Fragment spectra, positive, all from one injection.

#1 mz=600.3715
strong (>30%): 72.0810 [C4H10N+] 86.0965 [C5H12N+] 143.1179 [C7H15N2O+] 171.1128 [C8H15N2O2+] 242.1499 [C11H20N3O3+]
medium (5-30%): 70.0654 [C4H8N+] 197.1286 [C10H17N2O2+] 228.1339 [C10H18N3O3+] 299.1709 313.2226 [C15H29N4O3+] 341.2186 359.2284 [C16H31N4O5+] 398.2408 [C18H32N5O5+] 483.3285 [C23H43N6O5+]
ID: Likely formula C27H49N7O8 ([M+H]+, ion C27H50N7O8+). Confidence 0.92. Retention 185 s.

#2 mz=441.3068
strong (>30%): 70.0654 [C4H8N+] 86.0965 [C5H12N+] 120.0807 [C8H10N+] 166.0861 [C9H12NO2+] 215.1392 [C10H19N2O3+] 229.1545 [C11H21N2O3+]
medium (5-30%): 72.0809 [C4H10N+] 83.0603 [C4H7N2+] 84.0808 [C5H10N+] 116.0706 [C5H10NO2+] 136.0761 [C8H10NO+] 185.1651 [C10H21N2O+] 230.1290 [C13H16N3O+] 231.1125 [C13H15N2O2+]
ID: Likely formula C22H40N4O5 ([M+H]+, ion C22H41N4O5+). Confidence 0.97. Retention 184 s.

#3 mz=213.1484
strong (>30%): 67.0545 [C5H7+] 81.0336 [C5H5O+] 121.0647 195.1378 [C12H19O2+]
medium (5-30%): 79.0544 [C6H7+] 81.0700 [C6H9+] 91.0542 [C7H7+] 93.0699 [C7H9+] 97.0648 [C6H9O+] 109.1012 [C8H13+] 117.0699 [C9H9+] 131.0856 [C10H11+] 133.1011 [C10H13+] 159.1167 [C12H15+]
ID: Composition C12H21O3+; not identified further. Confidence 1.00. Retention 184 s.

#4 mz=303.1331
strong (>30%): 180.1018 [C10H14NO2+]
medium (5-30%): 69.0701 [C5H9+] 70.0655 [C4H8N+] 74.0602 [C3H8NO+] 84.0808 [C5H10N+] 86.0965 [C5H12N+] 112.0757 [C6H10NO+] 124.0756 [C7H10NO+] 132.1021 [C6H14NO2+] 156.1748 174.1854 284.0718 285.1245 [C16H17N2O3+] 303.1331 [C16H19N2O4+ (precursor)]
ID: Likely formula C16H18N2O4 ([M+H]+, ion C16H19N2O4+). Confidence 0.74. Retention 187 s.

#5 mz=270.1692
strong (>30%): 252.1591 [C14H22NO3+] 270.1702 [C14H24NO4+ (precursor)]
medium (5-30%): 55.0547 [C4H7+] 70.0654 [C4H8N+] 81.0700 [C6H9+] 83.0857 [C6H11+] 84.0808 [C5H10N+] 86.0965 [C5H12N+] 95.0855 [C7H11+] 110.0599 [C6H8NO+] 126.0916 [C7H12NO+] 147.1174 [C11H15+] 234.1483 [C14H20NO2+] 253.1398
ID: Composition C14H24NO4+; not identified further. Confidence 0.98. Retention 189 s.

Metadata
Organism: Homo sapiens
MS platform: Q Exactive
Preparation in this study: Fecal samples (200 mg in 1 ml) extracted and analysed by C18 reversed-phase UHPLC on a Thermo Q Exactive in positive mode.
Material: stool
Treatment: stored dry (no buffer)
Method: C18 RP UHPLC positive, Q Exactive
Project: Neurogerm Core buffer-stored samples.
MassIVE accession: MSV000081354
